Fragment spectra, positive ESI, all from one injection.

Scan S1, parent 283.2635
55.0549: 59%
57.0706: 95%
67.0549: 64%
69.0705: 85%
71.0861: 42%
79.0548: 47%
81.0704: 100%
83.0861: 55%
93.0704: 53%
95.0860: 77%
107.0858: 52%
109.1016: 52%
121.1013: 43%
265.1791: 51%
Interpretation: Level 3: C18H34O2 | [M+H]+ | FA 18:1 or isomer. Double-bond position and branching are not determined. Class: fatty acid. It comes off at 156 s.
Assigned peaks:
  m/z 121.1013 C9H13+
  m/z 109.1016 C8H13+
  m/z 107.0858 C8H11+
  m/z 95.0860 C7H11+
  m/z 93.0704 C7H9+
  m/z 83.0861 C6H11+
  m/z 81.0704 C6H9+
  m/z 79.0548 C6H7+
  m/z 71.0861 C5H11+
  m/z 69.0705 C5H9+
  m/z 67.0549 C5H7+
  m/z 57.0706 C4H9+
  m/z 55.0549 C4H7+

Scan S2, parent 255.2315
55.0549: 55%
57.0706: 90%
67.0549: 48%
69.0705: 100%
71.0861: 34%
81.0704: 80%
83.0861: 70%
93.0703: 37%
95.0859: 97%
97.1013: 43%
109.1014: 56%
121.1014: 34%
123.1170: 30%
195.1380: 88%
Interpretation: Ion formula C16H31O2+; adduct and structure open. Class: Fatty Acyls. It comes off at 184 s.
Assigned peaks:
  m/z 123.1170 C9H15+
  m/z 121.1014 C9H13+
  m/z 109.1014 C8H13+
  m/z 97.1013 C7H13+
  m/z 95.0859 C7H11+
  m/z 93.0703 C7H9+
  m/z 83.0861 C6H11+
  m/z 81.0704 C6H9+
  m/z 71.0861 C5H11+
  m/z 69.0705 C5H9+
  m/z 67.0549 C5H7+
  m/z 57.0706 C4H9+
  m/z 55.0549 C4H7+

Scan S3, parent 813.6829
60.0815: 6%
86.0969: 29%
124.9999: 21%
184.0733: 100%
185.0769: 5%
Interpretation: sphingomyelin; SM 42:2;O2; C47H93N2O6P; [M+H]+. Sum composition; the individual chains are not resolved. It comes off at 185 s.
Assigned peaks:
  m/z 184.0733 C5H15NO4P+
  m/z 124.9999 C2H6O4P+
  m/z 86.0969 C5H12N+
  m/z 60.0815 C3H10N+

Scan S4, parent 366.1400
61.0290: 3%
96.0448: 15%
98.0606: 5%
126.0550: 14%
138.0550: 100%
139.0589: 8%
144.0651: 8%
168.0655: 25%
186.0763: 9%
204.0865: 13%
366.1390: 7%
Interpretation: [M+H-H2O]+ of C14H25NO11: Gal.beta.1-4GlcNAc, CC(=O)NC1C(O)OC(CO)C(OC2OC(CO)C(O)C(O)C2O)C1O, or an isomer much like it. Class: Organooxygen compounds. It comes off at 145 s.
Ranked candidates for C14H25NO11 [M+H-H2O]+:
  Gal.beta.1-4GlcNAc, CC(=O)NC1C(O)OC(CO)C(OC2OC(CO)C(O)C(O)C2O)C1O (0.33)
  Glycan Lacto-N-biose, CC(=O)NC1C(O)OC(CO)C(O)C1OC1OC(CO)C(O)C(O)C1O (0.06)
  other (0.61)
Assigned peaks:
  m/z 366.1390 C14H24NO10+ precursor
  m/z 204.0865 C8H14NO5+
  m/z 186.0763 C8H12NO4+
  m/z 168.0655 C8H10NO3+
  m/z 144.0651 C6H10NO3+
  m/z 138.0550 C7H8NO2+
  m/z 126.0550 C6H8NO2+
  m/z 98.0606 C5H8NO+
  m/z 96.0448 C5H6NO+

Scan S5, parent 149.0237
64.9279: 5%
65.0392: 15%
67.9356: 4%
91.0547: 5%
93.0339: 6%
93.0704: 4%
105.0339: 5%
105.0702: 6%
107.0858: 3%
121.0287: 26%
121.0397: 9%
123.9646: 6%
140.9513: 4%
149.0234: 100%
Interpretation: Ion formula C8H5O3+; adduct and structure open. It comes off at 164 s.
Assigned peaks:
  m/z 149.0234 C8H5O3+ precursor
  m/z 121.0287 C7H5O2+ (CO lost)
  m/z 105.0339 C7H5O+ (CO2 lost)
  m/z 93.0339 C6H5O+ (C2O2 lost)
  m/z 65.0392 C5H5+ (C3O3 lost)

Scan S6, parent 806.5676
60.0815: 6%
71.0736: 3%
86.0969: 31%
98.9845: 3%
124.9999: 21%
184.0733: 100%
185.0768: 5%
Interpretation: PC 38:6, C46H80NO8P, [M+H]+; phosphatidylcholine by its class-specific fragments. Sum composition; the individual chains are not resolved. It comes off at 187 s.
Assigned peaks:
  m/z 184.0733 C5H15NO4P+
  m/z 124.9999 C2H6O4P+
  m/z 86.0969 C5H12N+
  m/z 60.0815 C3H10N+

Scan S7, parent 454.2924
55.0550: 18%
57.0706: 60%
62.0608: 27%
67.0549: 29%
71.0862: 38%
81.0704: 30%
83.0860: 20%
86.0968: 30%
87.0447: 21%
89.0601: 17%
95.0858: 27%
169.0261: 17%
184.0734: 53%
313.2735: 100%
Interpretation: Ion formula C21H45NO7P+; adduct and structure open. Class: Glycerophospholipids. It comes off at 183 s.
Assigned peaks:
  m/z 313.2735 C19H37O3+
  m/z 184.0734 C5H15NO4P+
  m/z 169.0261 C4H10O5P+
  m/z 95.0858 C7H11+
  m/z 89.0601 C4H9O2+
  m/z 87.0447 C4H7O2+
  m/z 86.0968 C5H12N+
  m/z 83.0860 C6H11+
  m/z 81.0704 C6H9+
  m/z 71.0862 C5H11+
  m/z 67.0549 C5H7+
  m/z 62.0608 C2H8NO+
  m/z 57.0706 C4H9+
  m/z 55.0550 C4H7+

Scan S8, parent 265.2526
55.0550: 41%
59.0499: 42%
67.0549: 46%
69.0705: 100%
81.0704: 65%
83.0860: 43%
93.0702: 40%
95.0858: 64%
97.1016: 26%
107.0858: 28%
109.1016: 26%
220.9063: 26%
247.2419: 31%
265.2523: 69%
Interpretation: Ion formula C18H33O+; adduct and structure open. Class: Fatty Acyls. It comes off at 133 s.
Assigned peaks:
  m/z 265.2523 C18H33O+ precursor
  m/z 247.2419 C18H31+ (H2O lost)
  m/z 109.1016 C8H13+
  m/z 107.0858 C8H11+
  m/z 97.1016 C7H13+
  m/z 95.0858 C7H11+
  m/z 93.0702 C7H9+
  m/z 83.0860 C6H11+
  m/z 81.0704 C6H9+
  m/z 69.0705 C5H9+
  m/z 67.0549 C5H7+
  m/z 59.0499 C3H7O+
  m/z 55.0550 C4H7+

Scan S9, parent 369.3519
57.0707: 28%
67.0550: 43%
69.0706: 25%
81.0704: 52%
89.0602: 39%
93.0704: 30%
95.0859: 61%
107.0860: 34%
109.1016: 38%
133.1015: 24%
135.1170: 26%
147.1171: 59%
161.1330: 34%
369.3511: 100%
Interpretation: Ion formula C27H45+; adduct and structure open. Class: Steroids and steroid derivatives. It comes off at 142 s.
Assigned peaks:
  m/z 369.3511 C27H45+ precursor
  m/z 161.1330 C12H17+
  m/z 147.1171 C11H15+
  m/z 135.1170 C10H15+
  m/z 133.1015 C10H13+
  m/z 109.1016 C8H13+
  m/z 107.0860 C8H11+
  m/z 95.0859 C7H11+
  m/z 93.0704 C7H9+
  m/z 81.0704 C6H9+
  m/z 69.0706 C5H9+
  m/z 67.0550 C5H7+
  m/z 57.0707 C4H9+

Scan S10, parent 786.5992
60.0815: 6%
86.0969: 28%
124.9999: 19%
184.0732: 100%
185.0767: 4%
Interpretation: Fragments are those of a phosphatidylcholine. Mass fits PC 36:2, C44H84NO8P, as [M+H]+. It comes off at 181 s.
Assigned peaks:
  m/z 184.0732 C5H15NO4P+
  m/z 124.9999 C2H6O4P+
  m/z 86.0969 C5H12N+
  m/z 60.0815 C3H10N+

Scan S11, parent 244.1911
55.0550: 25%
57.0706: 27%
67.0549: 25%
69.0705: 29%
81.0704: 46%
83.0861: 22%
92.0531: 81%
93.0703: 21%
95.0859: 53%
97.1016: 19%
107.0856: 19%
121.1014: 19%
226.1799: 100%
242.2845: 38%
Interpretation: Ion formula C13H26NO3+; adduct and structure open. It comes off at 164 s.
Assigned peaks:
  m/z 226.1799 C13H24NO2+ (H2O lost)
  m/z 121.1014 C9H13+
  m/z 107.0856 C8H11+
  m/z 97.1016 C7H13+
  m/z 95.0859 C7H11+
  m/z 93.0703 C7H9+
  m/z 83.0861 C6H11+
  m/z 81.0704 C6H9+
  m/z 69.0705 C5H9+
  m/z 67.0549 C5H7+
  m/z 57.0706 C4H9+
  m/z 55.0550 C4H7+

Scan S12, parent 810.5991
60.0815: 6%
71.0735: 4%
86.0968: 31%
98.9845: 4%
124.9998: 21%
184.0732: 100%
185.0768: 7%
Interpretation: PC 38:4, C46H84NO8P, [M+H]+; phosphatidylcholine by its class-specific fragments. Only the total of carbons and double bonds is known. It comes off at 186 s.
Assigned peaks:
  m/z 184.0732 C5H15NO4P+
  m/z 124.9998 C2H6O4P+
  m/z 86.0968 C5H12N+
  m/z 60.0815 C3H10N+

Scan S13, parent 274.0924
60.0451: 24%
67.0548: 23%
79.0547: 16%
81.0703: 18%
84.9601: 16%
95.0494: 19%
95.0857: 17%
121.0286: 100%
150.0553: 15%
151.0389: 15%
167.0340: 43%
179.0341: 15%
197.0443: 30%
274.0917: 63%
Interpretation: Ion formula C11H16NO7+; adduct and structure open. It comes off at 148 s.
Assigned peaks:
  m/z 274.0917 C11H16NO7+ precursor
  m/z 197.0443 C9H9O5+ (C2H7NO2 lost)
  m/z 179.0341 C9H7O4+ (C2H9NO3 lost)
  m/z 167.0340 C8H7O4+
  m/z 151.0389 C8H7O3+
  m/z 150.0553 C8H8NO2+
  m/z 121.0286 C7H5O2+
  m/z 95.0857 C7H11+
  m/z 95.0494 C6H7O+
  m/z 81.0703 C6H9+
  m/z 79.0547 C6H7+
  m/z 67.0548 C5H7+
  m/z 60.0451 C2H6NO+

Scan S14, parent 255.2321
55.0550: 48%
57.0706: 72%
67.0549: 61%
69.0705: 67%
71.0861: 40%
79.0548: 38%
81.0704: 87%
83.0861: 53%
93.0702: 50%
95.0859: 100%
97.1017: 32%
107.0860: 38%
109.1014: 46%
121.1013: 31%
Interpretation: Ion formula C16H31O2+; adduct and structure open. Class: Fatty Acyls. It comes off at 149 s.
Assigned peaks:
  m/z 121.1013 C9H13+
  m/z 109.1014 C8H13+
  m/z 107.0860 C8H11+
  m/z 97.1017 C7H13+
  m/z 95.0859 C7H11+
  m/z 93.0702 C7H9+
  m/z 83.0861 C6H11+
  m/z 81.0704 C6H9+
  m/z 79.0548 C6H7+
  m/z 71.0861 C5H11+
  m/z 69.0705 C5H9+
  m/z 67.0549 C5H7+
  m/z 57.0706 C4H9+
  m/z 55.0550 C4H7+

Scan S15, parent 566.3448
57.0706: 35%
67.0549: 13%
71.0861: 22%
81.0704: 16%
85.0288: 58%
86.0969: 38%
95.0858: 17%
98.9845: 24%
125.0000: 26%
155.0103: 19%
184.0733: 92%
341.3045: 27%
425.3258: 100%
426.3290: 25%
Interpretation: Ion formula C27H53NO9P+; adduct and structure open. Class: Glycerophospholipids. It comes off at 186 s.
Assigned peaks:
  m/z 425.3258 C25H45O5+
  m/z 184.0733 C5H15NO4P+
  m/z 155.0103 C3H8O5P+
  m/z 125.0000 C2H6O4P+
  m/z 98.9845 H4O4P+
  m/z 95.0858 C7H11+
  m/z 86.0969 C5H12N+
  m/z 85.0288 C4H5O2+
  m/z 81.0704 C6H9+
  m/z 71.0861 C5H11+
  m/z 67.0549 C5H7+
  m/z 57.0706 C4H9+

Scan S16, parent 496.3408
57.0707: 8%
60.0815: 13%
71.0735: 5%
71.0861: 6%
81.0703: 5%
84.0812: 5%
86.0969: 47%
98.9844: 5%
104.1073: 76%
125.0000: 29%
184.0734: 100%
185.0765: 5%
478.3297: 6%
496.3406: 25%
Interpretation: Lipid: LPC 16:0 (C24H50NO7P, [M+H]+). The spectrum gives chain length, not branching or attachment site. It comes off at 167 s.
Assigned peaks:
  m/z 496.3406 C24H51NO7P+ precursor
  m/z 478.3297 C24H49NO6P+ (H2O lost)
  m/z 184.0734 C5H15NO4P+
  m/z 125.0000 C2H6O4P+
  m/z 104.1073 C5H14NO+
  m/z 98.9844 H4O4P+
  m/z 86.0969 C5H12N+
  m/z 84.0812 C5H10N+
  m/z 81.0703 C6H9+
  m/z 71.0861 C5H11+
  m/z 60.0815 C3H10N+
  m/z 57.0707 C4H9+

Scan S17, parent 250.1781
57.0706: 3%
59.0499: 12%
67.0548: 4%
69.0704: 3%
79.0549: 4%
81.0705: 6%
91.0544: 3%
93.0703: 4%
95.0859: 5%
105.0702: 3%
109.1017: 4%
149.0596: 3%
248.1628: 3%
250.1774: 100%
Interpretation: Ion formula C13H25NNaO2+; adduct and structure open. Another ion of the same compound would help confirm this. It comes off at 155 s.
Assigned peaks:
  m/z 250.1774 C13H25NNaO2+ precursor
  m/z 109.1017 C8H13+
  m/z 105.0702 C8H9+
  m/z 95.0859 C7H11+
  m/z 93.0703 C7H9+
  m/z 91.0544 C7H7+
  m/z 81.0705 C6H9+
  m/z 79.0549 C6H7+
  m/z 69.0704 C5H9+
  m/z 67.0548 C5H7+
  m/z 59.0499 C3H7O+
  m/z 57.0706 C4H9+

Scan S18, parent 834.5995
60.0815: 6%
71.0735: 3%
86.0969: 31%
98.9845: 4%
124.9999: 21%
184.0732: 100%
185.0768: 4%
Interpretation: [M+H]+ of PC 40:6, C48H84NO8P (rule-based lipid annotation). It comes off at 181 s.
Assigned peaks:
  m/z 184.0732 C5H15NO4P+
  m/z 124.9999 C2H6O4P+
  m/z 86.0969 C5H12N+
  m/z 60.0815 C3H10N+

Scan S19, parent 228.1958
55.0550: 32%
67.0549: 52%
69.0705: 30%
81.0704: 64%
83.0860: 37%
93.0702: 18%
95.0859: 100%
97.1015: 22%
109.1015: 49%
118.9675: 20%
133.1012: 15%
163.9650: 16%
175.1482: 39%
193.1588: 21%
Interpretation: Ion formula C13H26NO2+; adduct and structure open. It comes off at 173 s.
Assigned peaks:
  m/z 193.1588 C13H21O+ (H2O + NH3 lost)
  m/z 175.1482 C13H19+ (2 H2O + NH3 lost)
  m/z 133.1012 C10H13+ (C3H13NO2 lost)
  m/z 109.1015 C8H13+
  m/z 97.1015 C7H13+
  m/z 95.0859 C7H11+
  m/z 93.0702 C7H9+
  m/z 83.0860 C6H11+
  m/z 81.0704 C6H9+
  m/z 69.0705 C5H9+
  m/z 67.0549 C5H7+
  m/z 55.0550 C4H7+

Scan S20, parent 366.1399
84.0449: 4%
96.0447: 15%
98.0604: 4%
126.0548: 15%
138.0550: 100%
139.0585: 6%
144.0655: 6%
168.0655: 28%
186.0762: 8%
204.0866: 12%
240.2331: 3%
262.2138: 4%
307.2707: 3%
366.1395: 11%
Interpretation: [M+H-H2O]+ of C14H25NO11: Gal.beta.1-4GlcNAc, CC(=O)NC1C(O)OC(CO)C(OC2OC(CO)C(O)C(O)C2O)C1O, or an isomer much like it. Class: Organooxygen compounds. It comes off at 156 s.
Ranked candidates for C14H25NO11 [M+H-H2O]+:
  Gal.beta.1-4GlcNAc, CC(=O)NC1C(O)OC(CO)C(OC2OC(CO)C(O)C(O)C2O)C1O (0.32)
  Glycan Lacto-N-biose, CC(=O)NC1C(O)OC(CO)C(O)C1OC1OC(CO)C(O)C(O)C1O (0.06)
  other (0.62)
Assigned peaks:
  m/z 366.1395 C14H24NO10+ precursor
  m/z 204.0866 C8H14NO5+
  m/z 186.0762 C8H12NO4+
  m/z 168.0655 C8H10NO3+
  m/z 144.0655 C6H10NO3+
  m/z 138.0550 C7H8NO2+
  m/z 126.0548 C6H8NO2+
  m/z 98.0604 C5H8NO+
  m/z 96.0447 C5H6NO+

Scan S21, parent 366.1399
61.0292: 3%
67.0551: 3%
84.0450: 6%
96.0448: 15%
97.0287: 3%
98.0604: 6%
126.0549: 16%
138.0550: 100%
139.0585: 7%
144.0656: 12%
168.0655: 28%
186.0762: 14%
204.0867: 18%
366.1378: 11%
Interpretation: [M+H-H2O]+ of C14H25NO11: Gal.beta.1-4GlcNAc, CC(=O)NC1C(O)OC(CO)C(OC2OC(CO)C(O)C(O)C2O)C1O, or an isomer much like it. Class: Organooxygen compounds. It comes off at 166 s.
Ranked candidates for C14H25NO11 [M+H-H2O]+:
  Gal.beta.1-4GlcNAc, CC(=O)NC1C(O)OC(CO)C(OC2OC(CO)C(O)C(O)C2O)C1O (0.32)
  Glycan Lacto-N-biose, CC(=O)NC1C(O)OC(CO)C(O)C1OC1OC(CO)C(O)C(O)C1O (0.06)
  other (0.62)
Assigned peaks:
  m/z 366.1378 C14H24NO10+ precursor
  m/z 204.0867 C8H14NO5+
  m/z 186.0762 C8H12NO4+
  m/z 168.0655 C8H10NO3+
  m/z 144.0656 C6H10NO3+
  m/z 138.0550 C7H8NO2+
  m/z 126.0549 C6H8NO2+
  m/z 98.0604 C5H8NO+
  m/z 96.0448 C5H6NO+
  m/z 84.0450 C4H6NO+

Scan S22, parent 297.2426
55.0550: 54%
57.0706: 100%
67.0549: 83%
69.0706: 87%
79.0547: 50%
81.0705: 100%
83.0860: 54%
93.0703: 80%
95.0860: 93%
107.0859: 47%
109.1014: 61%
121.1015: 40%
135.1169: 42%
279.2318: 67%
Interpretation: Ion formula C18H33O3+; adduct and structure open. It comes off at 160 s.
Assigned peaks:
  m/z 279.2318 C18H31O2+ (H2O lost)
  m/z 135.1169 C10H15+
  m/z 121.1015 C9H13+
  m/z 109.1014 C8H13+
  m/z 107.0859 C8H11+
  m/z 95.0860 C7H11+
  m/z 93.0703 C7H9+
  m/z 83.0860 C6H11+
  m/z 81.0705 C6H9+
  m/z 79.0547 C6H7+
  m/z 69.0706 C5H9+
  m/z 67.0549 C5H7+
  m/z 57.0706 C4H9+
  m/z 55.0550 C4H7+

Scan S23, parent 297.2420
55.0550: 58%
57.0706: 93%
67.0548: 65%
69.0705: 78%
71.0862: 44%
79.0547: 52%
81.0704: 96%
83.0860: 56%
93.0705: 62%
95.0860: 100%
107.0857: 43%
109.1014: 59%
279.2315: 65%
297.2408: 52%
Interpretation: C18H32O3, [M+H]+: FA 18:2;O or an isomer (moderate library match). The places of the oxygens and of any double bond are not determined. (fatty acid). It comes off at 182 s.
Assigned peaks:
  m/z 297.2408 C18H33O3+ precursor
  m/z 109.1014 C8H13+
  m/z 107.0857 C8H11+
  m/z 95.0860 C7H11+
  m/z 93.0705 C7H9+
  m/z 83.0860 C6H11+
  m/z 81.0704 C6H9+
  m/z 79.0547 C6H7+
  m/z 71.0862 C5H11+
  m/z 69.0705 C5H9+
  m/z 67.0548 C5H7+
  m/z 57.0706 C4H9+
  m/z 55.0550 C4H7+

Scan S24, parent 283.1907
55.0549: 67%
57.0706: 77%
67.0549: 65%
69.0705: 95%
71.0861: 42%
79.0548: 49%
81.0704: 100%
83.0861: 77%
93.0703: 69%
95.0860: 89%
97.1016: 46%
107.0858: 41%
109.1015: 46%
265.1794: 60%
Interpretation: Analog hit: FA 20:3;O2 | [M+H]+ | delta -56.0626 | -C4H8. (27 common, 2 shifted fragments) Formula C16H26O4, [M+H]+. The link is tentative. It comes off at 149 s.
Assigned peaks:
  m/z 109.1015 C8H13+
  m/z 107.0858 C8H11+
  m/z 97.1016 C7H13+
  m/z 95.0860 C7H11+
  m/z 93.0703 C7H9+
  m/z 83.0861 C6H11+
  m/z 81.0704 C6H9+
  m/z 79.0548 C6H7+
  m/z 71.0861 C5H11+
  m/z 69.0705 C5H9+
  m/z 67.0549 C5H7+
  m/z 57.0706 C4H9+
  m/z 55.0549 C4H7+

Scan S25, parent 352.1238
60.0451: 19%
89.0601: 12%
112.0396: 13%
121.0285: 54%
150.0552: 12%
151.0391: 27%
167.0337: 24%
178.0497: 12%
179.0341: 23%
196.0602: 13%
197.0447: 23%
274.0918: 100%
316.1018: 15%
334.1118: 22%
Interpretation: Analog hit: Aceneuramic acid | CC(=O)NC(C(O)CC(=O)C(=O)O)C(O)C(O)C(O)CO | [M+H]+ | delta +42.0106 | +C2H2O. (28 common, 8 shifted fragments) Likely C13H21NO10, observed as [M+H]+. The scaffold is a hypothesis. It comes off at 138 s.
Assigned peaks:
  m/z 274.0918 C11H16NO7+ (C2H6O3 lost)
  m/z 179.0341 C9H7O4+
  m/z 178.0497 C9H8NO3+
  m/z 167.0337 C8H7O4+
  m/z 151.0391 C8H7O3+
  m/z 150.0552 C8H8NO2+
  m/z 121.0285 C7H5O2+
  m/z 112.0396 C5H6NO2+
  m/z 60.0451 C2H6NO+

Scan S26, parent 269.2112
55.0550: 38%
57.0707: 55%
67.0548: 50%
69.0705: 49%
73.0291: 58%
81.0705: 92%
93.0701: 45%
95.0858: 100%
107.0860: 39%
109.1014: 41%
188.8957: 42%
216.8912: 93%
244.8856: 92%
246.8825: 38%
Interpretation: Ion formula C16H29O3+; adduct and structure open. It comes off at 131 s.
Assigned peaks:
  m/z 109.1014 C8H13+
  m/z 107.0860 C8H11+
  m/z 95.0858 C7H11+
  m/z 93.0701 C7H9+
  m/z 81.0705 C6H9+
  m/z 73.0291 C3H5O2+
  m/z 69.0705 C5H9+
  m/z 67.0548 C5H7+
  m/z 57.0707 C4H9+
  m/z 55.0550 C4H7+

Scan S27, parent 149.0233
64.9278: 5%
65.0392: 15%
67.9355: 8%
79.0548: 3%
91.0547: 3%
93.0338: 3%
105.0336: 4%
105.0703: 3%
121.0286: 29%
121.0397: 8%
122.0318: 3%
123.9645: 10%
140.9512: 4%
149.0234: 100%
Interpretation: Ion formula C8H5O3+; adduct and structure open. It comes off at 185 s.
Assigned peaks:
  m/z 149.0234 C8H5O3+ precursor
  m/z 121.0286 C7H5O2+ (CO lost)
  m/z 105.0336 C7H5O+ (CO2 lost)
  m/z 93.0338 C6H5O+ (C2O2 lost)
  m/z 65.0392 C5H5+ (C3O3 lost)

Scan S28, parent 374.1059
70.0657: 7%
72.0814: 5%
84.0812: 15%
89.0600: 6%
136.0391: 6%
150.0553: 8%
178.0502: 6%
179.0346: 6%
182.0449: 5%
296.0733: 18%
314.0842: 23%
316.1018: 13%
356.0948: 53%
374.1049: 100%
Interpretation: C13H21NNaO10+; most likely C13H21NO10 as [M+Na]+. No structure assigned. Class: Organooxygen compounds. It comes off at 130 s.
Ranked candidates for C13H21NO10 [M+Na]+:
  N-Acetyl-9-O-acetylneuraminic acid, CC(=O)NC1C(O)CC(O)(C(=O)O)OC1C(O)C(O)COC(C)=O (0.13)
  CC(=O)NC1C(OC(C)=O)CC(O)(C(=O)O)OC1C(O)C(O)CO (0.06)
  7-O-Acetyl-N-acetylneuraminic acid, CC(=O)NC1C(O)CC(O)(C(=O)O)OC1C(OC(C)=O)C(O)CO (0.04)
  other (0.77)
Assigned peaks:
  m/z 374.1049 C13H21NNaO10+ precursor
  m/z 356.0948 C13H19NNaO9+ (H2O lost)
  m/z 316.1018 C11H19NNaO8+ (C2H2O2 lost)
  m/z 182.0449 C8H8NO4+
  m/z 179.0346 C9H7O4+
  m/z 178.0502 C9H8NO3+
  m/z 150.0553 C8H8NO2+
  m/z 136.0391 C7H6NO2+
  m/z 89.0600 C4H9O2+
  m/z 84.0812 C5H10N+
  m/z 72.0814 C4H10N+
  m/z 70.0657 C4H8N+

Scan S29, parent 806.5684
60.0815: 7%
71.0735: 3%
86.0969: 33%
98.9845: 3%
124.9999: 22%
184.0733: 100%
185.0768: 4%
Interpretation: [M+H]+ of PC 38:6, C46H80NO8P (rule-based lipid annotation). Sum composition; the individual chains are not resolved. It comes off at 176 s.
Assigned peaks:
  m/z 184.0733 C5H15NO4P+
  m/z 124.9999 C2H6O4P+
  m/z 86.0969 C5H12N+
  m/z 60.0815 C3H10N+

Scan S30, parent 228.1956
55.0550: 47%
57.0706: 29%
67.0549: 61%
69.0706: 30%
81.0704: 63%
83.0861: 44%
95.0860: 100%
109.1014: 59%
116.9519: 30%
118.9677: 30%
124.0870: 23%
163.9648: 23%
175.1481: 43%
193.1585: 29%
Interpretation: Ion formula C13H26NO2+; adduct and structure open. It comes off at 185 s.
Assigned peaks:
  m/z 193.1585 C13H21O+ (H2O + NH3 lost)
  m/z 175.1481 C13H19+ (2 H2O + NH3 lost)
  m/z 109.1014 C8H13+
  m/z 95.0860 C7H11+
  m/z 83.0861 C6H11+
  m/z 81.0704 C6H9+
  m/z 69.0706 C5H9+
  m/z 67.0549 C5H7+
  m/z 57.0706 C4H9+
  m/z 55.0550 C4H7+

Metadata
Source: Mus musculus
Acquired on: Q Exactive
Study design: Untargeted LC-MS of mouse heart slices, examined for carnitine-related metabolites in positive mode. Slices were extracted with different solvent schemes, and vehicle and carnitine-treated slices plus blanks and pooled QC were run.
This injection: latitude and longitude as deposited: 35.19 N, 97.44 W; material: heart slices; extract: methanol-water (1:1); method: C8 column, positive mode, Q Exactive
Title: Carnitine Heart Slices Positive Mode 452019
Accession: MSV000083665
